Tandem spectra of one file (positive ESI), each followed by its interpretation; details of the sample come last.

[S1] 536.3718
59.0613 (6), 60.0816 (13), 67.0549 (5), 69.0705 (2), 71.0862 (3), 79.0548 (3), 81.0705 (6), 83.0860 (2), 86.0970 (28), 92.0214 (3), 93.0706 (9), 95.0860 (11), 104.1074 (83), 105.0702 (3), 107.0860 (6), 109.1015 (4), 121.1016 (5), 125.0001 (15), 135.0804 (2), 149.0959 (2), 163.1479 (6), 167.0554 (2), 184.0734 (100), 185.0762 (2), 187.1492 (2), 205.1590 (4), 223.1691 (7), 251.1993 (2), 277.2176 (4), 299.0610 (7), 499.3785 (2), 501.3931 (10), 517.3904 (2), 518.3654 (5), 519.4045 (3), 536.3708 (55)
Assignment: lysophosphatidylcholine; LPC 19:1; C27H54NO7P; [M+H]+. RT = 4.5 min.
Peak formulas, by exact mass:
60.0816 C3H10N+
67.0549 C5H7+
81.0705 C6H9+
86.0970 C5H12N+
93.0706 C7H9+
95.0860 C7H11+
104.1074 C5H14NO+
107.0860 C8H11+
109.1015 C8H13+
121.1016 C9H13+
125.0001 C2H6O4P+
163.1479 C12H19+
184.0734 C5H15NO4P+
536.3708 C27H55NO7P+ precursor

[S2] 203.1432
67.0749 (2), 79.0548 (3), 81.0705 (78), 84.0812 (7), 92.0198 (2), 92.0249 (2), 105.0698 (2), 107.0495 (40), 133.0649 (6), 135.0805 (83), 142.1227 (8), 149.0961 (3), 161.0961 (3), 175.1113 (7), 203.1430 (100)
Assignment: Ion formula C14H19O+; adduct and structure open. Likely class: Phenol ethers. (p = 1.00). RT = 4.3 min.
Peak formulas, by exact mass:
81.0705 C6H9+
107.0495 C7H7O+ loss of C7H12
133.0649 C9H9O+ loss of C5H10
135.0805 C9H11O+ loss of C5H8
203.1430 C14H19O+ precursor

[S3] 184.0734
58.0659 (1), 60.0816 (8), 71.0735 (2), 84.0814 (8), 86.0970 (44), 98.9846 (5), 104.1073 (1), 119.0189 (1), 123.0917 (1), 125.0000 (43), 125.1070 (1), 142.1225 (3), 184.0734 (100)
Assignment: Ion formula C5H15NO4P+; adduct and structure open. May be an in-source fragment. (p = 1.00). RT = 4.9 min.
Peak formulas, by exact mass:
60.0816 C3H10N+
84.0814 C5H10N+ loss of H5O4P
86.0970 C5H12N+ loss of H3PO4
98.9846 H4O4P+ loss of C5H11N
125.0000 C2H6O4P+ loss of C3H9N
184.0734 C5H15NO4P+ precursor

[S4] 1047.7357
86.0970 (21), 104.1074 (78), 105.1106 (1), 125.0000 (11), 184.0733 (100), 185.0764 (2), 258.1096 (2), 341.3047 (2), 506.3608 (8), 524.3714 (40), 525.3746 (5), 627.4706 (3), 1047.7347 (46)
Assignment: Ion formula C52H109N2O14P2+; adduct and structure open. (p = 0.99). RT = 5.0 min.
Peak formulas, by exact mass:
86.0970 C5H12N+
104.1074 C5H14NO+
125.0000 C2H6O4P+
184.0733 C5H15NO4P+
1047.7347 C52H109N2O14P2+ precursor

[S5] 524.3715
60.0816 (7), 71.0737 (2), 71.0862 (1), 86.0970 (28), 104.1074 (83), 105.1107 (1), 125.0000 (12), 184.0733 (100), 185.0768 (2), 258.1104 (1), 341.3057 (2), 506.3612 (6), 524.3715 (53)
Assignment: LPC 18:0, C26H54NO7P, [M+H]+; lysophosphatidylcholine by its class-specific fragments. RT = 4.9 min.
Peak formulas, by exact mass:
60.0816 C3H10N+
86.0970 C5H12N+
104.1074 C5H14NO+
125.0000 C2H6O4P+
184.0733 C5H15NO4P+
506.3612 C26H53NO6P+ loss of H2O
524.3715 C26H55NO7P+ precursor

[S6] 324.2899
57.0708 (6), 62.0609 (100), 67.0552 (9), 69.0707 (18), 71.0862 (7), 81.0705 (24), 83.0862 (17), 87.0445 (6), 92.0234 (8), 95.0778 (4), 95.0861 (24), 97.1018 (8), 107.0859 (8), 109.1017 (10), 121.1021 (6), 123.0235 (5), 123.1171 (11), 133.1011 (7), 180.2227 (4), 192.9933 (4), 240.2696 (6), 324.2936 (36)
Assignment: Lipid NAE 18:2 (C20H37NO2, [M+H]+); chains and positions are not fixed. (p = 0.94). RT = 4.3 min.
Peak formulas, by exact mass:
57.0708 C4H9+
62.0609 C2H8NO+
67.0552 C5H7+
69.0707 C5H9+
71.0862 C5H11+
81.0705 C6H9+
83.0862 C6H11+
87.0445 C4H7O2+
95.0861 C7H11+
97.1018 C7H13+
107.0859 C8H11+
109.1017 C8H13+
121.1021 C9H13+
123.1171 C9H15+
133.1011 C10H13+
240.2696 C16H34N+ loss of C4H4O2
324.2936 C20H38NO2+ precursor

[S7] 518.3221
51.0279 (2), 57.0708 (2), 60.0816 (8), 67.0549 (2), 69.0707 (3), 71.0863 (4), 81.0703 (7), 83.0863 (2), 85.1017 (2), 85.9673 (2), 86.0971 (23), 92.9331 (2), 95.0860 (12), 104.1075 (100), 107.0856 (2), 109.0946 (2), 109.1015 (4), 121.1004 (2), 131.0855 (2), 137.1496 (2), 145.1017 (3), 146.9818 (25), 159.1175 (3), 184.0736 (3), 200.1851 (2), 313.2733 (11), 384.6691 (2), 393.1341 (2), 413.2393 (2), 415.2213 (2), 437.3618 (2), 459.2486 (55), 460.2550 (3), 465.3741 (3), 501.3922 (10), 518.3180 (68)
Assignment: LPC 16:0, C24H50NO7P, [M+Na]+ (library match). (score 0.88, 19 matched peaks). RT = 4.5 min.
Peak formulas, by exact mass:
57.0708 C4H9+
60.0816 C3H10N+
67.0549 C5H7+
69.0707 C5H9+
71.0863 C5H11+
81.0703 C6H9+
83.0863 C6H11+
85.1017 C6H13+
86.0971 C5H12N+
95.0860 C7H11+
104.1075 C5H14NO+
107.0856 C8H11+
109.1015 C8H13+
146.9818 C2H5NaO4P+
518.3180 C24H50NNaO7P+ precursor

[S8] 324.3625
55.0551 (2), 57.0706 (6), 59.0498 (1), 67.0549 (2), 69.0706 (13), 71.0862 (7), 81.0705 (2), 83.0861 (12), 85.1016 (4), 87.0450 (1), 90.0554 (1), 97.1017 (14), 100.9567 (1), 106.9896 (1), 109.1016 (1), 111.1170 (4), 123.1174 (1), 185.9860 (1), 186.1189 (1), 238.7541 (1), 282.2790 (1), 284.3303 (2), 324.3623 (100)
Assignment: Ion formula C22H46N+; adduct and structure open. (p = 1.00). RT = 4.6 min.
Peak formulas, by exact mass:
55.0551 C4H7+
57.0706 C4H9+
67.0549 C5H7+
69.0706 C5H9+
71.0862 C5H11+
81.0705 C6H9+
83.0861 C6H11+
85.1016 C6H13+
97.1017 C7H13+
109.1016 C8H13+
111.1170 C8H15+
123.1174 C9H15+
324.3623 C22H46N+ precursor

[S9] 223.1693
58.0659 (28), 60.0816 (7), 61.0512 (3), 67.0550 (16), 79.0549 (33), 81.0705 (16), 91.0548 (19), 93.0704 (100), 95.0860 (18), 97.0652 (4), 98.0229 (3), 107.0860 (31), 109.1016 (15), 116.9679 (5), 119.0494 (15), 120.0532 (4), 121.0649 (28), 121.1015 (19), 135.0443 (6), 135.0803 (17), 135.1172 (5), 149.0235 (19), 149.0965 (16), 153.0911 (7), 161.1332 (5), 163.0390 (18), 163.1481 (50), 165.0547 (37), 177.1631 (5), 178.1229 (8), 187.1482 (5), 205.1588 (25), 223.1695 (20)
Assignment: Ion formula C14H23O2+; adduct and structure open. (p = 1.00). RT = 4.4 min.
Peak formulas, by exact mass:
67.0550 C5H7+
79.0549 C6H7+
81.0705 C6H9+
91.0548 C7H7+
93.0704 C7H9+
95.0860 C7H11+
97.0652 C6H9O+
107.0860 C8H11+
109.1016 C8H13+
119.0494 C8H7O+
121.0649 C8H9O+
121.1015 C9H13+
135.0803 C9H11O+ loss of C5H12O
135.1172 C10H15+ loss of C4H8O2
149.0965 C10H13O+ loss of C4H10O
153.0911 C9H13O2+ loss of C5H10
161.1332 C12H17+ loss of C2H6O2
163.1481 C12H19+ loss of C2H4O2
187.1482 C14H19+ loss of 2 H2O
205.1588 C14H21O+ loss of H2O
223.1695 C14H23O2+ precursor

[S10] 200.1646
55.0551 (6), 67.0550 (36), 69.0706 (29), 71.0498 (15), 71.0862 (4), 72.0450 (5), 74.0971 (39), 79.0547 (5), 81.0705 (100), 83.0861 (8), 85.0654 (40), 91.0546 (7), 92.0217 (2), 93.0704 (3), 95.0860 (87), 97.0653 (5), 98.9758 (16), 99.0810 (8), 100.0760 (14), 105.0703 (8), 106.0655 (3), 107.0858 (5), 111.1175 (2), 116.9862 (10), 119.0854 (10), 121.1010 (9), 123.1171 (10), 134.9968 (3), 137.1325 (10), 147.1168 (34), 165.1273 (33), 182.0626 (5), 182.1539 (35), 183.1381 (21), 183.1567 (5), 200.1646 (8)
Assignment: Ion formula C11H22NO2+; adduct and structure open. (p = 0.99). RT = 4.5 min.
Peak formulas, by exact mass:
55.0551 C4H7+
67.0550 C5H7+
69.0706 C5H9+
71.0498 C4H7O+
71.0862 C5H11+
72.0450 C3H6NO+
74.0971 C4H12N+
79.0547 C6H7+
81.0705 C6H9+
83.0861 C6H11+
85.0654 C5H9O+
91.0546 C7H7+
95.0860 C7H11+
97.0653 C6H9O+
99.0810 C6H11O+
100.0760 C5H10NO+
105.0703 C8H9+ loss of C3H13NO2
107.0858 C8H11+ loss of C3H11NO2
119.0854 C9H11+ loss of C2H11NO2
121.1010 C9H13+ loss of C2H9NO2
123.1171 C9H15+ loss of C2H7NO2
137.1325 C10H17+ loss of CH5NO2
147.1168 C11H15+ loss of 2 H2O + NH3
165.1273 C11H17O+ loss of H2O + NH3
182.1539 C11H20NO+ loss of H2O
183.1381 C11H19O2+ loss of NH3
200.1646 C11H22NO2+ precursor

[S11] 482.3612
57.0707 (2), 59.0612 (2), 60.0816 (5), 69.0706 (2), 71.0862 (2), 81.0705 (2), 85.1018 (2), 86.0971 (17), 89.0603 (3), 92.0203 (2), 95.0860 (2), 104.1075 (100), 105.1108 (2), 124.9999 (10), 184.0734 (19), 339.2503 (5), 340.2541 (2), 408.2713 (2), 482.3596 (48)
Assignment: [M+H]+ of LPC O-16:0, C24H52NO6P; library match, given at the level the spectrum supports. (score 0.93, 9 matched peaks). RT = 4.6 min.
Peak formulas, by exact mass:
57.0707 C4H9+
60.0816 C3H10N+
71.0862 C5H11+
85.1018 C6H13+
86.0971 C5H12N+
104.1075 C5H14NO+
124.9999 C2H6O4P+
184.0734 C5H15NO4P+
482.3596 C24H53NO6P+ precursor

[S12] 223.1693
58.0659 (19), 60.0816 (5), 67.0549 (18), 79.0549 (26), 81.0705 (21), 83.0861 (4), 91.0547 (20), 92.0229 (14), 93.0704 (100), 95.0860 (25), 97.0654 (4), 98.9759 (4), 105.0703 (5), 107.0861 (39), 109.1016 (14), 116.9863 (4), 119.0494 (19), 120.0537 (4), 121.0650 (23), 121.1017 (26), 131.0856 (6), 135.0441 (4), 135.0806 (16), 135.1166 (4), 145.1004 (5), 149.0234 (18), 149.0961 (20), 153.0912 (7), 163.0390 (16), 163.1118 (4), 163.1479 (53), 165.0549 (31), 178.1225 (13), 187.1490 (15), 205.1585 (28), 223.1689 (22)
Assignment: Ion formula C14H23O2+; adduct and structure open. (p = 1.00). RT = 4.9 min.
Peak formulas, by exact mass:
67.0549 C5H7+
79.0549 C6H7+
81.0705 C6H9+
83.0861 C6H11+
91.0547 C7H7+
93.0704 C7H9+
95.0860 C7H11+
105.0703 C8H9+
107.0861 C8H11+
109.1016 C8H13+
119.0494 C8H7O+
121.0650 C8H9O+
121.1017 C9H13+
135.0806 C9H11O+ loss of C5H12O
149.0961 C10H13O+ loss of C4H10O
153.0912 C9H13O2+ loss of C5H10
163.1479 C12H19+ loss of C2H4O2
187.1490 C14H19+ loss of 2 H2O
223.1689 C14H23O2+ precursor

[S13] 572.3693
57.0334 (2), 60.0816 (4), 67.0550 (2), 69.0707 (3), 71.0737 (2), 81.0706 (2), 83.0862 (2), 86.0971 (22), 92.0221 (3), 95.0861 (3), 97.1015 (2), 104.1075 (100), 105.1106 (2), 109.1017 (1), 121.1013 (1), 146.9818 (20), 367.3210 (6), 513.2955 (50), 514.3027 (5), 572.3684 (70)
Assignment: C28H56NNaO7P+; most likely C28H56NO7P as [M+Na]+. No structure assigned. Likely class: Glycerophospholipids. (p = 0.99). RT = 5.1 min.
Peak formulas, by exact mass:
86.0971 C5H12N+
104.1075 C5H14NO+
146.9818 C2H5NaO4P+
367.3210 C23H43O3+
572.3684 C28H56NNaO7P+ precursor

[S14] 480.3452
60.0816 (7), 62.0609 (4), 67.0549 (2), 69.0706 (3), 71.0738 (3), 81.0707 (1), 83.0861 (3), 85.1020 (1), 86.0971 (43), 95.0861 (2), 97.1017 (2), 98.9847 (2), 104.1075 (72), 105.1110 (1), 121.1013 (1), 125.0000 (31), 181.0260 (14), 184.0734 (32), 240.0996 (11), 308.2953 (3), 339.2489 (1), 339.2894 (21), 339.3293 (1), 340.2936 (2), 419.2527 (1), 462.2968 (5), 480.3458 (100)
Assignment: C24H51NO6P+; most likely C24H50NO6P as [M+H]+. No structure assigned. Likely class: Glycerophospholipids. (p = 0.95). RT = 4.3 min.
Peak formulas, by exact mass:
60.0816 C3H10N+
62.0609 C2H8NO+
86.0971 C5H12N+
104.1075 C5H14NO+
125.0000 C2H6O4P+
181.0260 C5H10O5P+
184.0734 C5H15NO4P+
240.0996 C8H19NO5P+
480.3458 C24H51NO6P+ precursor

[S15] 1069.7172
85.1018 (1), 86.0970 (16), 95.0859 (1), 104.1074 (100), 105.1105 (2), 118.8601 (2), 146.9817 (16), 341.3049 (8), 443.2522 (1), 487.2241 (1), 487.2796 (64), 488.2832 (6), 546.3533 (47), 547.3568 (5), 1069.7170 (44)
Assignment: Ion formula C52H108N2NaO14P2+; adduct and structure open. Likely class: Glycerophospholipids. (p = 0.99). RT = 5.0 min.
Peak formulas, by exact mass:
86.0970 C5H12N+
104.1074 C5H14NO+
146.9817 C2H5NaO4P+
1069.7170 C52H108N2NaO14P2+ precursor

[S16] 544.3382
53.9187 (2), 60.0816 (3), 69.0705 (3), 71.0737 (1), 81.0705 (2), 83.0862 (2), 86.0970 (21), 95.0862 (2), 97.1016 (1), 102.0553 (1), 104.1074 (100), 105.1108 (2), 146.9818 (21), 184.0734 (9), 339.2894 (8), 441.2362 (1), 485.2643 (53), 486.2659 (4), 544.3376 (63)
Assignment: LPC 18:1, C26H52NO7P, [M+Na]+ (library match). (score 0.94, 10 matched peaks). RT = 4.2 min.
Peak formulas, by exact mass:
81.0705 C6H9+
83.0862 C6H11+
86.0970 C5H12N+
95.0862 C7H11+
97.1016 C7H13+
104.1074 C5H14NO+
146.9818 C2H5NaO4P+
544.3376 C26H52NNaO7P+ precursor

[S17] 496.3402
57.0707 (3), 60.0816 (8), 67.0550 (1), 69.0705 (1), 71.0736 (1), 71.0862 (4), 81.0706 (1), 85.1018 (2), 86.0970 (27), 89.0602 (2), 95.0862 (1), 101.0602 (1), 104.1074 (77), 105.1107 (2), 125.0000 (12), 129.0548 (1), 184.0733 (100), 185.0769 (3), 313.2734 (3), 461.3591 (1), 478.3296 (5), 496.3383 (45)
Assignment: Fragments are those of a lysophosphatidylcholine. Mass fits LPC 16:0, C24H50NO7P, as [M+H]+. The spectrum gives chain length, not branching or attachment site. RT = 4.7 min.
Peak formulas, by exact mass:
60.0816 C3H10N+
71.0862 C5H11+
86.0970 C5H12N+
104.1074 C5H14NO+
125.0000 C2H6O4P+
184.0733 C5H15NO4P+
496.3383 C24H51NO7P+ precursor

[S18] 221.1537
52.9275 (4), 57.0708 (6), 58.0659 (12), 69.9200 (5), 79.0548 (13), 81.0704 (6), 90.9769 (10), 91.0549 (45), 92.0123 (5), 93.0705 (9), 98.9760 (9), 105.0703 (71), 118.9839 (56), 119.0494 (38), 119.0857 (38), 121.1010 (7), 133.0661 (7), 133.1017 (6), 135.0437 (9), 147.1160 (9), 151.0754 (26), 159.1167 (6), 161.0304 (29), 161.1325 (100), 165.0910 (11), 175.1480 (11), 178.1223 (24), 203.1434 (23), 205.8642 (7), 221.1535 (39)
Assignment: Ion formula C14H21O2+; adduct and structure open. (p = 0.99). RT = 4.6 min.
Peak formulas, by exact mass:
57.0708 C4H9+
79.0548 C6H7+
81.0704 C6H9+
91.0549 C7H7+
93.0705 C7H9+
105.0703 C8H9+
119.0494 C8H7O+
119.0857 C9H11+
121.1010 C9H13+
133.0661 C9H9O+ loss of C5H12O
133.1017 C10H13+ loss of C4H8O2
135.0437 C8H7O2+ loss of C6H14
151.0754 C9H11O2+ loss of C5H10
159.1167 C12H15+ loss of C2H6O2
161.1325 C12H17+ loss of C2H4O2
165.0910 C10H13O2+ loss of C4H8
175.1480 C13H19+ loss of CH2O2
203.1434 C14H19O+ loss of H2O
221.1535 C14H21O2+ precursor

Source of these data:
Species: Homo sapiens
Instrument: Q-Exactive MS
Study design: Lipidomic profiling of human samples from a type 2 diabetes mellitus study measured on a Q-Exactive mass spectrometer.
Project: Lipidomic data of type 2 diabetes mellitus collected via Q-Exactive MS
